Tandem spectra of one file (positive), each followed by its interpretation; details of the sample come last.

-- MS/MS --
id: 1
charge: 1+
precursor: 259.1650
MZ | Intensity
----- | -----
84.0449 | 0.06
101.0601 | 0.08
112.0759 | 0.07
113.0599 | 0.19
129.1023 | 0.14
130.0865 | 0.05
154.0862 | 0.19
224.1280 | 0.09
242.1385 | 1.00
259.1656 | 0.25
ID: C12H23N2O4+; most likely C12H22N2O4 as [M+H]+. No structure assigned. Confidence 0.83. Observed at 91 s.
Peak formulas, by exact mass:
84.0449 C4H6NO+ (loss of C8H17NO3)
101.0601 C5H9O2+ (loss of C7H14N2O2)
112.0759 C6H10NO+ (loss of C6H13NO3)
113.0599 C6H9O2+ (loss of C6H14N2O2)
129.1023 C6H13N2O+ (loss of C6H10O3)
130.0865 C6H12NO2+ (loss of C6H11NO2)
154.0862 C8H12NO2+ (loss of C4H11NO2)
224.1280 C12H18NO3+ (loss of H2O + NH3)
242.1385 C12H20NO4+ (loss of NH3)
259.1656 precursor

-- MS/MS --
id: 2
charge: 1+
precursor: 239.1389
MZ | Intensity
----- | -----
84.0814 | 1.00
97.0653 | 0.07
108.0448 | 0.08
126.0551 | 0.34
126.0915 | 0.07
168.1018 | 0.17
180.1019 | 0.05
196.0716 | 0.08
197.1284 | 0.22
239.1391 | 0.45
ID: Tentative composition C12H19N2O3+. Confidence 0.82. Observed at 95 s.
Peak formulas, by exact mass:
84.0814 C5H10N+ (loss of C7H9NO3)
97.0653 C6H9O+ (loss of C6H10N2O2)
108.0448 C6H6NO+ (loss of C6H13NO2)
126.0551 C6H8NO2+ (loss of C6H11NO)
126.0915 C7H12NO+ (loss of C5H7NO2)
168.1018 C9H14NO2+ (loss of C3H5NO)
180.1019 C10H14NO2+ (loss of C2H5NO)
197.1284 C10H17N2O2+ (loss of C2H2O)
239.1391 precursor

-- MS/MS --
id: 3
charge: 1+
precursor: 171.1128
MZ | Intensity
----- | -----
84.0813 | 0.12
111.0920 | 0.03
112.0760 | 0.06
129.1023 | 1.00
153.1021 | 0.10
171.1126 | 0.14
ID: Composition C8H15N2O2+; not identified further. Class: Carboxylic acids and derivatives. Confidence 1.00. Observed at 92 s.
Peak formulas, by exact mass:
84.0813 C5H10N+ (loss of C3H5NO2)
112.0760 C6H10NO+ (loss of C2H5NO)
129.1023 C6H13N2O+ (loss of C2H2O)
153.1021 C8H13N2O+ (loss of H2O)
171.1126 precursor

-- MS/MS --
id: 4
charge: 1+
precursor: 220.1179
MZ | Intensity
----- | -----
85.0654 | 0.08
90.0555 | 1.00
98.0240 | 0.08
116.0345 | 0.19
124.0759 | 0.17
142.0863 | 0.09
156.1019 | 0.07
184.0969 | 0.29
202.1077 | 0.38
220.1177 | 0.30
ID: C9H17NO5, seen as [M+H]+. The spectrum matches pantothenic acid, CC(C)(CO)C(O)C(=O)NCCC(=O)O (MSI level 2). (Organooxygen compounds). Observed at 100 s.
Peak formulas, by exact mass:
85.0654 C5H9O+ (loss of C4H9NO4)
90.0555 C3H8NO2+ (loss of C6H10O3)
98.0240 C4H4NO2+ (loss of C5H14O3)
116.0345 C4H6NO3+ (loss of C5H12O2)
124.0759 C7H10NO+ (loss of C2H8O4)
142.0863 C7H12NO2+ (loss of C2H6O3)
156.1019 C8H14NO2+ (loss of CH2O2 + H2O)
184.0969 C9H14NO3+ (loss of 2 H2O)
202.1077 C9H16NO4+ (loss of H2O)
220.1177 precursor

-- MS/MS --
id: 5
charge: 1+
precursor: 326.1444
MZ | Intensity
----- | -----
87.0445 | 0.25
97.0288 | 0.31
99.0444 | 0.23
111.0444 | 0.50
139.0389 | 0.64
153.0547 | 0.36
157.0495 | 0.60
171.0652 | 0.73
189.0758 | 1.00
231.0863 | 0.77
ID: C12H24NO9+; most likely C12H20O9 as [M+NH4]+. No structure assigned. Confidence 0.99. Observed at 93 s.
Peak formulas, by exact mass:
87.0445 C4H7O2+
97.0288 C5H5O2+
99.0444 C5H7O2+
111.0444 C6H7O2+
139.0389 C7H7O3+ (loss of C5H17NO6)
153.0547 C8H9O3+ (loss of C4H15NO6)
157.0495 C7H9O4+ (loss of C5H15NO5)
171.0652 C8H11O4+ (loss of C4H13NO5)
189.0758 C8H13O5+ (loss of C4H11NO4)
231.0863 C10H15O6+ (loss of C2H9NO3)

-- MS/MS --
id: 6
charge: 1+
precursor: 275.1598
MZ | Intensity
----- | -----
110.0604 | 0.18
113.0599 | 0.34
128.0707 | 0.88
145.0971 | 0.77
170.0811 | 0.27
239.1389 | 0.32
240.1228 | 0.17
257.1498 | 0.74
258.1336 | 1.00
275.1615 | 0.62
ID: C12H23N2O5+; most likely C12H22N2O5 as [M+H]+. No structure assigned. Confidence 0.94. Observed at 78 s.
Peak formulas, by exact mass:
110.0604 C6H8NO+ (loss of C6H15NO4)
113.0599 C6H9O2+ (loss of C6H14N2O3)
128.0707 C6H10NO2+ (loss of C6H13NO3)
145.0971 C6H13N2O2+ (loss of C6H10O3)
170.0811 C8H12NO3+ (loss of C4H11NO2)
239.1389 C12H19N2O3+ (loss of 2 H2O)
240.1228 C12H18NO4+ (loss of H2O + NH3)
257.1498 C12H21N2O4+ (loss of H2O)
258.1336 C12H20NO5+ (loss of NH3)
275.1615 precursor

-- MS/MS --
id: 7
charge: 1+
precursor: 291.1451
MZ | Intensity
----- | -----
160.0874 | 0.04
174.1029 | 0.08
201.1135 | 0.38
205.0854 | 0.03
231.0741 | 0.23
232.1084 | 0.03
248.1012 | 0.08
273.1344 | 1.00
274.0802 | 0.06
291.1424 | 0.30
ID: Composition C14H19N4O3+; not identified further. Confidence 0.97. Observed at 85 s.
Peak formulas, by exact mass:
174.1029 C10H12N3+ (loss of C4H7NO3)
201.1135 C11H13N4+ (loss of C3H6O3)
273.1344 C14H17N4O2+ (loss of H2O)
291.1424 precursor

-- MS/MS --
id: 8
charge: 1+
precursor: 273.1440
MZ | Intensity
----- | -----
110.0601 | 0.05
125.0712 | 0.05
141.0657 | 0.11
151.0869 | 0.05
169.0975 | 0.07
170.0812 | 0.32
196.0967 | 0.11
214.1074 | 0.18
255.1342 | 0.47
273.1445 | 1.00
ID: C12H21N2O5+; most likely C12H20N2O5 as [M+H]+. No structure assigned. Confidence 0.78. Observed at 97 s.
Peak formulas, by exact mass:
110.0601 C6H8NO+ (loss of C6H13NO4)
125.0712 C6H9N2O+ (loss of C6H12O4)
141.0657 C6H9N2O2+ (loss of C6H12O3)
151.0869 C8H11N2O+ (loss of C4H10O4)
169.0975 C8H13N2O2+ (loss of C4H8O3)
170.0812 C8H12NO3+ (loss of C4H9NO2)
196.0967 C10H14NO3+ (loss of C2H7NO2)
214.1074 C10H16NO4+ (loss of C2H5NO)
255.1342 C12H19N2O4+ (loss of H2O)
273.1445 precursor

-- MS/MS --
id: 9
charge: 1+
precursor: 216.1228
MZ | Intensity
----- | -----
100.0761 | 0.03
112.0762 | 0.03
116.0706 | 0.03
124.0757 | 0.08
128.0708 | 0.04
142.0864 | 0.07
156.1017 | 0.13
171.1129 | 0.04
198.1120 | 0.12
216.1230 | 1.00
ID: C10H18NO4+; most likely C10H17NO4 as [M+H]+. No structure assigned. Confidence 0.81. Observed at 92 s.
Peak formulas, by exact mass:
100.0761 C5H10NO+ (loss of C5H8O3)
112.0762 C6H10NO+ (loss of C4H8O3)
116.0706 C5H10NO2+ (loss of C5H8O2)
124.0757 C7H10NO+ (loss of C3H8O3)
128.0708 C6H10NO2+ (loss of C4H8O2)
142.0864 C7H12NO2+ (loss of C3H6O2)
156.1017 C8H14NO2+ (loss of C2H4O2)
198.1120 C10H16NO3+ (loss of H2O)
216.1230 precursor

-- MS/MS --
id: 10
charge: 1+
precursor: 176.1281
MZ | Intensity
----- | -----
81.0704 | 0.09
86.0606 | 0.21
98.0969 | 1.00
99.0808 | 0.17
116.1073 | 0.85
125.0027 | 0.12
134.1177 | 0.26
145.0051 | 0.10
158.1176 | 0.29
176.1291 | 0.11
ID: C8H18NO3+; most likely C8H17NO3 as [M+H]+. No structure assigned. Confidence 0.93. Observed at 87 s.
Chance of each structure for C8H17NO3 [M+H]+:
N,N-bis(2-hydroxypropyl)acetamide, CC(=O)N(CC(C)O)CC(C)O: 0.11
none of these: 0.89
Peak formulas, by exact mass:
81.0704 C6H9+ (loss of C2H9NO3)
86.0606 C4H8NO+ (loss of C4H10O2)
98.0969 C6H12N+ (loss of C2H6O3)
99.0808 C6H11O+ (loss of C2H7NO2)
116.1073 C6H14NO+ (loss of C2H4O2)
134.1177 C6H16NO2+ (loss of C2H2O)
158.1176 C8H16NO2+ (loss of H2O)
176.1291 precursor

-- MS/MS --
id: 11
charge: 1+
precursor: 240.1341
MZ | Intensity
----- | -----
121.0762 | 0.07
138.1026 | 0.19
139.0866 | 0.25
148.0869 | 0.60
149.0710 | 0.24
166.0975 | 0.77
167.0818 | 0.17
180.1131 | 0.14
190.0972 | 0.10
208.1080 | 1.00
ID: Tentative composition C11H18N3O3+. Confidence 0.64. Observed at 86 s.
Peak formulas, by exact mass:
121.0762 C7H9N2+ (loss of C4H9NO3)
138.1026 C7H12N3+ (loss of C4H6O3)
139.0866 C7H11N2O+ (loss of C4H7NO2)
148.0869 C8H10N3+ (loss of C3H8O3)
149.0710 C8H9N2O+ (loss of C3H9NO2)
166.0975 C8H12N3O+ (loss of C3H6O2)
167.0818 C8H11N2O2+ (loss of C3H7NO)
180.1131 C9H14N3O+ (loss of C2H4O2)
190.0972 C10H12N3O+ (loss of CH6O2)
208.1080 C10H14N3O2+ (loss of CH4O)

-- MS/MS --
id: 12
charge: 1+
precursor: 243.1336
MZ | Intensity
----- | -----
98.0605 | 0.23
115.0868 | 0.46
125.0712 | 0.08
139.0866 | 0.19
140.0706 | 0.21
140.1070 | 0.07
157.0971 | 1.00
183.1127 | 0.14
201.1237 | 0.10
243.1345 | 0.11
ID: Composition C11H19N2O4+; not identified further. Confidence 0.99. Observed at 85 s.
Peak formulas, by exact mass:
98.0605 C5H8NO+ (loss of C6H11NO3)
115.0868 C5H11N2O+ (loss of C6H8O3)
125.0712 C6H9N2O+ (loss of C5H10O3)
139.0866 C7H11N2O+ (loss of C4H8O3)
140.0706 C7H10NO2+ (loss of C4H9NO2)
140.1070 C8H14NO+ (loss of C3H5NO3)
157.0971 C7H13N2O2+ (loss of C4H6O2)
183.1127 C9H15N2O2+ (loss of C2H4O2)
201.1237 C9H17N2O3+ (loss of C2H2O)
243.1345 precursor

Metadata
Source given for the study: environmental samples
MS platform: Q Exactive
Preparation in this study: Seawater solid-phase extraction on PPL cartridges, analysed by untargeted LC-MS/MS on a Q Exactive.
This injection: material: coastal sea water DOM; extract: PPL solid-phase extraction
Title: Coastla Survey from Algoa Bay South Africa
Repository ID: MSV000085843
